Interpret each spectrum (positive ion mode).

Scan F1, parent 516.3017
(101.0599,534) "C5H9O2+"
(117.0548,1000) "C5H9O3+"
(161.0811,101) "C7H13O4+"
(516.3033,32) "C22H46NO12+ (precursor)"
Which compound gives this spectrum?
Likely formula C22H42O12 ([M+NH4]+, ion C22H46NO12+). Likely class: Carboxylic acids and derivatives. Elutes at 6.2 min.
Chance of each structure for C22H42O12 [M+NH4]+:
- CCOC(=O)CCOCCOCCOCCOCCOCCOCCOCCOCC(=O)OC 6%
- COC(=O)COCCOCCOCCOCCOCCOCCOCCOCCOCC(C)=O (in silico) 5%
- COC(=O)CCCOCCOCCOCCOCCOCCOCCOCCOCC(=O)OC (in silico) 3%
- other 86%

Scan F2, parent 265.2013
(83.0858,193) "C6H11+"
(87.0443,83) "C4H7O2+"
(89.0599,1000) "C4H9O2+"
(101.0963,571) "C6H13O+"
(103.0755,106) "C5H11O2+"
(113.0598,50) "C6H9O2+"
(114.0633,51)
(117.0912,77) "C6H13O2+"
(133.0861,126)
(142.1228,45)
(145.1019,39)
(145.1225,189) "C8H17O2+"
(187.1120,42)
(189.1488,127) "C10H21O3+"
(205.1229,46)
(219.1381,48)
(247.1329,59)
(265.2021,92) "C13H29O5+ (precursor)"
Identity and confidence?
Ion formula C13H29O5+; adduct and structure open. Likely class: Organooxygen compounds. Elutes at 6.2 min.

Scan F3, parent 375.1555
(226.0871,116) "C14H12NO2+"
(227.0831,84)
(240.1030,62) "C15H14NO2+"
(241.0978,402) "C14H13N2O2+"
(268.0974,161) "C16H14NO3+"
(269.0927,278) "C15H13N2O3+"
(270.1130,127) "C16H16NO3+"
(273.1238,119) "C15H17N2O3+"
(283.1083,108) "C16H15N2O3+"
(298.1080,133) "C17H16NO4+"
(301.1187,388) "C16H17N2O4+"
(311.1024,130) "C17H15N2O4+"
(315.1339,319) "C17H19N2O4+"
(317.1947,62)
(326.1021,93) "C18H16NO5+"
(343.1298,132) "C18H19N2O5+"
(347.1612,104) "C18H23N2O5+"
(375.1552,1000) "C19H23N2O6+ (precursor)"
Which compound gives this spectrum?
Likely formula C19H22N2O6 ([M+H]+, ion C19H23N2O6+). Elutes at 6.2 min.

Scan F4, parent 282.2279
(83.0858,222) "C6H11+"
(87.0442,90) "C4H7O2+"
(89.0599,1000) "C4H9O2+"
(101.0963,843) "C6H13O+"
(103.0755,155) "C5H11O2+"
(112.0759,111)
(117.0912,86) "C6H13O2+"
(133.0861,184)
(145.1226,356) "C8H17O2+"
(147.1019,59) "C7H15O3+"
(189.1488,487) "C10H21O3+"
(191.1282,52)
(207.1594,57) "C10H23O4+"
(222.0760,48)
(247.1907,65) "C13H27O4+"
(250.1076,47)
(264.1963,77)
(265.2014,674) "C13H29O5+"
Annotation?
Likely formula C13H28O5 ([M+NH4]+, ion C13H32NO5+). Likely class: Organooxygen compounds. Elutes at 6.3 min.
Chance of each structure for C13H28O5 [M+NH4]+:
- 1-[2-[2-(2-butoxyethoxy)ethoxy]ethoxy]propan-2-ol, CCCCOCCOCCOCCOCC(C)O 18%
- 3-[2-[2-(2-butoxyethoxy)ethoxy]ethoxy]propan-1-ol, CCCCOCCOCCOCCOCCCO (in silico) 5%
- other 77%

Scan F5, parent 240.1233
(106.0654,32)
(115.0756,159) "C6H11O2+"
(150.0917,1000) "C9H12NO+"
(162.0907,40) "C10H12NO+"
(182.1179,128) "C10H16NO2+"
(190.0863,71) "C11H12NO2+"
(194.1176,82) "C11H16NO2+"
(208.0963,21)
(222.1126,64) "C12H16NO3+"
(240.1230,98) "C12H18NO4+ (precursor)"
What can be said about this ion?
Likely formula C12H17NO4 ([M+H]+, ion C12H18NO4+). Elutes at 6.3 min.

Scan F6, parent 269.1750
(93.0700,119) "C7H9+"
(99.0442,133) "C5H7O2+"
(107.0858,110) "C8H11+"
(117.0700,107)
(125.0963,125) "C8H13O+"
(131.0857,151) "C10H11+"
(135.0806,317) "C9H11O+"
(145.1014,131) "C11H13+"
(153.0912,139)
(163.0757,128)
(165.0913,110) "C10H13O2+"
(173.1328,275) "C13H17+"
(177.0912,156)
(191.1070,114) "C12H15O2+"
(191.1434,347) "C13H19O+"
(201.1277,156) "C14H17O+"
(219.1384,1000) "C14H19O2+"
(237.1489,682) "C14H21O3+"
Best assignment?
Level 3: related to the [M+H-H2O]+ ion of artemisinin, CC1CCC2C(C)C(=O)OC3OC4(C)CCC1C32OO4, with +H4 (+4.0313 Da). That gives C15H25O4+. Treat the relationship as a lead only. Elutes at 6.3 min.

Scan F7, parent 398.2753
(87.0443,54) "C4H7O2+"
(89.0600,82) "C4H9O2+"
(101.0600,29)
(103.0392,35)
(103.0755,167) "C5H11O2+"
(115.0756,177) "C6H11O2+"
(117.0548,653) "C5H9O3+"
(117.0912,90) "C6H13O2+"
(131.0705,1000) "C6H11O3+"
(133.0863,46)
(157.0862,26)
(159.1020,100) "C8H15O3+"
(160.1053,81)
(161.0815,45) "C7H13O4+"
(175.1331,31)
(185.0813,24)
(189.1127,40)
(381.2478,30)
Annotation?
Likely formula C18H36O8 ([M+NH4]+, ion C18H40NO8+). Elutes at 6.3 min.

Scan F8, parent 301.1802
(83.0494,121) "C5H7O+"
(97.0650,170) "C6H9O+"
(105.0701,94) "C8H9+"
(121.0650,1000) "C8H9O+"
(135.0807,156) "C9H11O+"
(147.0807,351) "C10H11O+"
(149.0964,238) "C10H13O+"
(159.0807,132) "C11H11O+"
(161.0963,142) "C11H13O+"
(163.1120,114) "C11H15O+"
(171.0807,97) "C12H11O+"
(173.0964,331) "C12H13O+"
(175.1120,98) "C12H15O+"
(187.1120,197) "C13H15O+"
(201.1276,301) "C14H17O+"
(238.2170,106)
(265.1594,312) "C19H21O+"
(283.1698,310) "C19H23O2+"
What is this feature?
Likely formula C19H24O3 ([M+H]+, ion C19H25O3+). Likely class: Steroids and steroid derivatives. Elutes at 6.3 min.
Chance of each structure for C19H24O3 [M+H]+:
- CC12C=CC(=O)C=C1CCC1C2C(O)CC2(C)C(=O)CCC12 14%
- CC12C=CC(=O)CC1=CC(O)C1C2CCC2(C)C(=O)CCC12 4%
- CC12C=CC(=O)C=C1CCC1C2CC(O)C2(C)C(=O)CCC12 3%
- 14-Hydroxyandrosta-1,4-diene-3,17-dione, CC12C=CC(=O)C=C1CCC1C2CCC2(C)C(=O)CCC12O 3%
- other 76%

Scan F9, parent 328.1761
(83.0858,301) "C6H11+"
(87.0442,20)
(115.0391,92) "C5H7O3+"
(126.0915,1000) "C7H12NO+"
(194.1178,31)
(196.1334,93) "C11H18NO2+"
(208.1335,61) "C12H18NO2+"
(214.1440,32)
(224.1286,49) "C12H18NO3+"
(236.1285,341) "C13H18NO3+"
(250.1441,103) "C14H20NO3+"
(260.1285,22)
(278.1391,334) "C15H20NO4+"
(296.1497,55) "C15H22NO5+"
(310.1663,36)
(328.1762,127) "C16H26NO6+ (precursor)"
What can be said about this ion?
Ion formula C16H26NO6+; adduct and structure open. Elutes at 6.4 min.

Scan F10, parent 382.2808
(87.0806,20)
(97.0650,202) "C6H9O+"
(115.0756,1000) "C6H11O2+"
(117.0548,26)
(117.0911,152) "C6H13O2+"
(131.0705,26)
(173.1176,42) "C9H17O3+"
(175.1331,55) "C9H19O3+"
What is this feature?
Likely formula C18H36O7 ([M+NH4]+, ion C18H40NO7+). Likely class: Organooxygen compounds. Elutes at 6.4 min.
Chance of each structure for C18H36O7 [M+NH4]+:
- CC(O)COC(C)COC(C)COC(C)COC(C)COCC1CO1 (in silico) 7%
- CC(O)COC(C)COCC(C)OCC(C)OCC1COC(C)(C)O1 4%
- CC(=O)COCC(C)OCC(C)OCC(C)OCC(C)OCC(C)O (in silico) 3%
- other 86%

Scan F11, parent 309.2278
(83.0858,55) "C6H11+"
(87.0443,41) "C4H7O2+"
(89.0599,1000) "C4H9O2+"
(101.0963,172) "C6H13O+"
(103.0755,39)
(107.0705,32)
(113.0599,243) "C6H9O2+"
(114.0632,196)
(117.0911,73) "C6H13O2+"
(131.1069,24)
(133.0861,52)
(145.1225,241) "C8H17O2+"
(177.1124,40) "C8H17O4+"
(309.2289,23) "C15H33O6+ (precursor)"
Best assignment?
Likely formula C15H32O6 ([M+H]+, ion C15H33O6+). Likely class: Organooxygen compounds. Elutes at 6.4 min.
Chance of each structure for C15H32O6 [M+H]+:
- CCCCOCCOCCOCCOCCOCCCO (in silico) 9%
- CCCCOCCOCCOCCOCCOCC(C)O (in silico) 6%
- other 85%

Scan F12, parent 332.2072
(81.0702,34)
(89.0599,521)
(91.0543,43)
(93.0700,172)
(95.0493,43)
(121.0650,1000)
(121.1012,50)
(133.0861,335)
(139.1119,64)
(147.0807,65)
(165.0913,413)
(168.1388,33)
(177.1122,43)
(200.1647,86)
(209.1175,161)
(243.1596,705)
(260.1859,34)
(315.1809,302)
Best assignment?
Unknown. Elutes at 6.4 min.

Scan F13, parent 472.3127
(87.0443,91) "C4H7O2+"
(89.0599,477) "C4H9O2+"
(101.0599,65) "C5H9O2+"
(103.0755,240) "C5H11O2+"
(115.0755,26)
(117.0548,1000) "C5H9O3+"
(117.0911,84) "C6H13O2+"
(131.0705,710) "C6H11O3+"
(133.0861,77)
(145.0861,192) "C7H13O3+"
(147.1018,180) "C7H15O3+"
(161.0812,64) "C7H13O4+"
(161.1173,67) "C8H17O3+"
(175.0972,63) "C8H15O4+"
(175.1332,28)
(183.0656,25)
(205.1437,74) "C10H21O4+"
(455.3223,24)
Annotation?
Likely formula C21H42O10 ([M+NH4]+, ion C21H46NO10+). Likely class: Carboxylic acids and derivatives. Elutes at 6.4 min.
Chance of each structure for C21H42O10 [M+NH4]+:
- COC(=O)CCOCCOCCOCCOCCOCCOCCOCCOC(C)C 25%
- CCOCCOCCOCCOCCOCCOCCOCCOCCC(=O)OCC 12%
- CCCOCCOCCOCCOCCOCCOCCOCCOCCC(=O)OC 3%
- other 60%

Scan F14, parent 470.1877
(85.0286,41) "C4H5O2+"
(93.0337,54) "C6H5O+"
(95.0493,117) "C6H7O+"
(97.0286,71) "C5H5O2+"
(97.0650,39)
(99.0442,81) "C5H7O2+"
(103.0392,28)
(109.0286,38)
(123.0442,109) "C7H7O2+"
(125.0235,24)
(125.0599,88) "C7H9O2+"
(155.0705,69) "C8H11O3+"
(157.0499,453) "C7H9O4+"
(169.0498,24)
(183.0655,1000) "C9H11O4+"
(255.0866,31)
(271.0817,24)
(273.0972,34)
What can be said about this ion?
Likely formula C18H28O13 ([M+NH4]+, ion C18H32NO13+). Elutes at 6.4 min.

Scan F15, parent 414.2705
(87.0443,509) "C4H7O2+"
(89.0599,1000) "C4H9O2+"
(99.0443,136) "C5H7O2+"
(101.0963,130) "C6H13O+"
(103.0392,407) "C4H7O3+"
(103.0755,99) "C5H11O2+"
(115.0756,87) "C6H11O2+"
(117.0549,141) "C5H9O3+"
(117.0912,174) "C6H13O2+"
(121.0864,71) "C5H13O3+"
(131.0705,215) "C6H11O3+"
(133.0862,609)
(145.1227,168) "C8H17O2+"
(159.1022,118) "C8H15O3+"
(177.1128,100) "C8H17O4+"
(203.1280,554) "C10H19O4+"
(207.1226,64) "C9H19O5+"
(397.2440,147) "C18H37O9+"
Which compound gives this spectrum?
Likely formula C18H36O9 ([M+NH4]+, ion C18H40NO9+). Likely class: Carboxylic acids and derivatives. Elutes at 6.5 min.

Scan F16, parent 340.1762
(83.0858,306) "C6H11+"
(117.0548,35)
(117.0911,104) "C6H13O2+"
(126.0916,1000) "C7H12NO+"
(131.0706,102) "C6H11O3+"
(145.0863,33)
(165.0550,98) "C9H9O3+"
(175.1335,27)
(194.1177,24)
(197.0811,51) "C10H13O4+"
(212.1285,26)
(259.1332,30)
(290.1400,31)
(305.1390,33)
(322.1677,25)
(323.1494,30)
(323.2442,23)
(340.1786,94) "C17H26NO6+ (precursor)"
Which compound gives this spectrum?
Ion formula C17H26NO6+; adduct and structure open. Elutes at 6.5 min.

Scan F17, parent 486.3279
(75.0444,64) "C3H7O2+"
(87.0443,224) "C4H7O2+"
(89.0599,299) "C4H9O2+"
(101.0599,144) "C5H9O2+"
(103.0390,66) "C4H7O3+"
(103.0755,100) "C5H11O2+"
(113.0600,95) "C6H9O2+"
(115.0756,191) "C6H11O2+"
(117.0548,1000) "C5H9O3+"
(117.0912,95) "C6H13O2+"
(131.0705,406) "C6H11O3+"
(133.0861,271)
(145.0862,59) "C7H13O3+"
(147.1016,59) "C7H15O3+"
(159.1021,176) "C8H15O3+"
(161.0813,62) "C7H13O4+"
(173.1177,96) "C9H17O3+"
(191.1282,73) "C9H19O4+"
Which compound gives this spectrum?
Likely formula C22H44O10 ([M+NH4]+, ion C22H48NO10+). Likely class: Carboxylic acids and derivatives. Elutes at 6.5 min.
Chance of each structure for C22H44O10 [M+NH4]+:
- COCCOCCOCCOCCOCCOCCOCCOCCC(=O)OC(C)(C)C 16%
- CCCCOCCOCCOCCOCCOCCOCCOCCOCCC(=O)OC 11%
- CCOC(=O)CCOCCOCCOCCOCCOCCOCCOCCOC(C)C 5%
- other 68%

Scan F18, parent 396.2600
(75.0444,77) "C3H7O2+"
(85.0650,23)
(97.0650,56) "C6H9O+"
(99.0806,54) "C6H11O+"
(103.0755,128) "C5H11O2+"
(113.0599,1000) "C6H9O2+"
(115.0756,201) "C6H11O2+"
(117.0913,62) "C6H13O2+"
(129.0549,20)
(131.0705,1000) "C6H11O3+"
(133.0862,103)
(173.1174,81) "C9H17O3+"
(189.1124,42) "C9H17O4+"
(191.1280,38)
(361.1664,22)
(379.2320,33)
Best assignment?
Likely formula C18H34O8 ([M+NH4]+, ion C18H38NO8+). Elutes at 6.5 min.

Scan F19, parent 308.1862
(88.0395,578) "C3H6NO2+"
(141.0701,1000) "C11H9+"
(147.0807,100) "C10H11O+"
(203.1434,46) "C14H19O+"
(244.1697,25)
(290.1768,54)
(308.1876,313) "C17H26NO4+ (precursor)"
Annotation?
Likely formula C17H25NO4 ([M+H]+, ion C17H26NO4+). Elutes at 6.5 min.
Chance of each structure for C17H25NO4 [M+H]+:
- CC(C)(C)c1ccc(CCCNC(CC(=O)O)C(=O)O)cc1 11%
- CC(C)(C)c1ccc(CCCC(=O)NC(CO)C(=O)O)cc1 5%
- other 84%

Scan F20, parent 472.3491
(87.0443,115) "C4H7O2+"
(89.0599,1000) "C4H9O2+"
(99.0442,42) "C5H7O2+"
(99.0807,26)
(101.0600,90) "C5H9O2+"
(103.0392,138) "C4H7O3+"
(103.0756,64) "C5H11O2+"
(107.0704,29)
(115.0756,38)
(117.0548,362) "C5H9O3+"
(117.0912,70) "C6H13O2+"
(129.0911,47) "C7H13O2+"
(131.0705,96) "C6H11O3+"
(131.1069,131) "C7H15O2+"
(133.0863,82)
(145.0861,103) "C7H13O3+"
(147.1018,373) "C7H15O3+"
(205.1437,122) "C10H21O4+"
Identity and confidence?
Likely formula C22H46O9 ([M+NH4]+, ion C22H50NO9+). Likely class: Organooxygen compounds. Elutes at 6.6 min.

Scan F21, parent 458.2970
(87.0443,552) "C4H7O2+"
(89.0599,1000) "C4H9O2+"
(101.0963,99) "C6H13O+"
(103.0392,246) "C4H7O3+"
(103.0755,53) "C5H11O2+"
(113.0599,93) "C6H9O2+"
(115.0756,121) "C6H11O2+"
(117.0550,43) "C5H9O3+"
(117.0912,141) "C6H13O2+"
(131.0706,151) "C6H11O3+"
(133.0862,540)
(145.1226,135) "C8H17O2+"
(147.0658,47) "C6H11O4+"
(159.1021,66) "C8H15O3+"
(175.0969,52) "C8H15O4+"
(177.1125,183) "C8H17O4+"
(203.1281,578) "C10H19O4+"
(441.2697,122) "C20H41O10+"
Best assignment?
Likely formula C20H40O10 ([M+NH4]+, ion C20H44NO10+). Elutes at 6.6 min.

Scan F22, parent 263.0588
(117.0548,20)
(210.0791,140) "C13H10N2O+•"
(217.1228,22)
(245.0480,835) "C13H10ClN2O+"
(263.0586,1000) "C13H12ClN2O2+ (precursor)"
Which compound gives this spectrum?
Clonixin, Cc1c(Cl)cccc1Nc1ncccc1C(=O)O or a close isomer (C13H11ClN2O2, [M+H]+). Elutes at 6.6 min.
Chance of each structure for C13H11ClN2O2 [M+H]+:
- Clonixin, Cc1c(Cl)cccc1Nc1ncccc1C(=O)O 49%
- other 51%

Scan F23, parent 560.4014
(83.0494,75) "C5H7O+"
(87.0443,143) "C4H7O2+"
(89.0599,826) "C4H9O2+"
(101.0599,110) "C5H9O2+"
(103.0755,249) "C5H11O2+"
(117.0548,1000) "C5H9O3+"
(117.0912,81) "C6H13O2+"
(129.0911,63) "C7H13O2+"
(131.0705,623) "C6H11O3+"
(133.0861,323)
(145.0862,103) "C7H13O3+"
(147.1018,208) "C7H15O3+"
(161.0811,85) "C7H13O4+"
(161.1173,51) "C8H17O3+"
(175.0970,49) "C8H15O4+"
(177.1125,194) "C8H17O4+"
(191.1279,59) "C9H19O4+"
(205.1434,42) "C10H21O4+"
What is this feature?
Likely formula C26H54O11 ([M+NH4]+, ion C26H58NO11+). Elutes at 6.6 min.

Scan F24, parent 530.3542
(87.0442,271) "C4H7O2+"
(89.0599,513) "C4H9O2+"
(97.0647,54) "C6H9O+"
(101.0600,124) "C5H9O2+"
(103.0392,153) "C4H7O3+"
(103.0754,104) "C5H11O2+"
(113.0601,48) "C6H9O2+"
(115.0755,68) "C6H11O2+"
(117.0548,623) "C5H9O3+"
(117.0914,40) "C6H13O2+"
(131.0705,300) "C6H11O3+"
(133.0861,419)
(147.1020,42) "C7H15O3+"
(159.1019,1000) "C8H15O3+"
(175.0971,64) "C8H15O4+"
(177.1125,127) "C8H17O4+"
(485.2983,74)
(530.3592,192) "C24H52NO11+ (precursor)"
Annotation?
Likely formula C24H48O11 ([M+NH4]+, ion C24H52NO11+). Elutes at 6.6 min.

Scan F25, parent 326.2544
(89.0599,1000) "C4H9O2+"
(103.0756,104) "C5H11O2+"
(106.0654,131)
(107.0705,44)
(108.0446,42)
(115.1120,624) "C7H15O+"
(117.0911,54) "C6H13O2+"
(131.0704,48) "C6H11O3+"
(133.0862,366)
(159.1382,133) "C9H19O2+"
(164.0708,40)
(165.0789,129)
(177.1125,488) "C8H17O4+"
(180.0659,136)
(195.1231,485) "C8H19O5+"
(228.0330,103)
(235.1542,44)
(309.2277,430) "C15H33O6+"
What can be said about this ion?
Likely formula C15H32O6 ([M+NH4]+, ion C15H36NO6+). Likely class: Organooxygen compounds. Elutes at 6.6 min.
Chance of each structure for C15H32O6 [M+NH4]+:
- CCCCOCC(C)OCCOCCOCCOCCO 25%
- CCCCOCCCOCCOCCOCCOCCO (in silico) 9%
- other 66%

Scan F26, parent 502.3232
(87.0443,212) "C4H7O2+"
(89.0599,375) "C4H9O2+"
(97.0650,38)
(103.0392,135) "C4H7O3+"
(131.0705,33)
(133.0862,256)
(159.1019,1000) "C8H15O3+"
(177.1125,73) "C8H17O4+"
(235.1182,24)
(485.2963,45) "C22H45O11+"
Best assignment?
Ion formula C22H48NO11+; adduct and structure open. Likely class: Carboxylic acids and derivatives. Elutes at 6.6 min.

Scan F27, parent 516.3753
(87.0443,99) "C4H7O2+"
(89.0599,613) "C4H9O2+"
(101.0601,26)
(103.0393,64) "C4H7O3+"
(103.0756,53) "C5H11O2+"
(115.0755,29)
(117.0548,132) "C5H9O3+"
(117.0912,73) "C6H13O2+"
(129.0910,42) "C7H13O2+"
(131.0705,56) "C6H11O3+"
(131.1069,66) "C7H15O2+"
(133.0862,1000)
(145.0860,55) "C7H13O3+"
(161.0817,22)
(175.1331,35)
(191.1281,148) "C9H19O4+"
(249.1700,35)
(499.3518,21)
Identity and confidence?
Likely formula C24H50O10 ([M+NH4]+, ion C24H54NO10+). Likely class: Organooxygen compounds. Elutes at 6.7 min.

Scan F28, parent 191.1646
(75.0444,54) "C3H7O2+"
(81.0702,27)
(97.1014,34)
(99.0806,81) "C6H11O+"
(101.0964,41) "C6H13O+"
(115.1120,188) "C7H15O+"
(117.0912,1000) "C6H13O2+"
(121.1015,34)
(131.0494,55)
(131.0860,64)
(133.1014,36)
(135.0808,30)
(145.1014,59)
(147.1170,28)
(163.0755,40)
(163.1124,29)
(173.1328,42)
(191.1644,34) "C10H23O3+ (precursor)"
Best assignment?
Likely formula C10H22O3 ([M+H]+, ion C10H23O3+). Elutes at 6.7 min.

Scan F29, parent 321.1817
(97.0648,204) "C6H9O+"
(108.0444,175) "C6H6NO+"
(122.0600,458) "C7H8NO+"
(136.0758,62) "C8H10NO+"
(138.0914,431) "C8H12NO+"
(140.1069,229) "C8H14NO+"
(150.0550,825) "C8H8NO2+"
(152.0706,107) "C8H10NO2+"
(164.0706,288) "C9H10NO2+"
(174.0914,63) "C11H12NO+"
(202.1225,69) "C13H16NO+"
(216.1024,54) "C13H14NO2+"
(230.1177,205) "C14H16NO2+"
(244.1333,216) "C15H18NO2+"
(272.1282,603) "C16H18NO3+"
(289.1547,1000) "C16H21N2O3+"
(304.1544,206) "C17H22NO4+"
(321.1810,153) "C17H25N2O4+ (precursor)"
Identity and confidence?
Likely formula C17H24N2O4 ([M+H]+, ion C17H25N2O4+). Elutes at 6.7 min.

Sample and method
Source given for the study: environmental samples
Instrument: Q Exactive
Preparation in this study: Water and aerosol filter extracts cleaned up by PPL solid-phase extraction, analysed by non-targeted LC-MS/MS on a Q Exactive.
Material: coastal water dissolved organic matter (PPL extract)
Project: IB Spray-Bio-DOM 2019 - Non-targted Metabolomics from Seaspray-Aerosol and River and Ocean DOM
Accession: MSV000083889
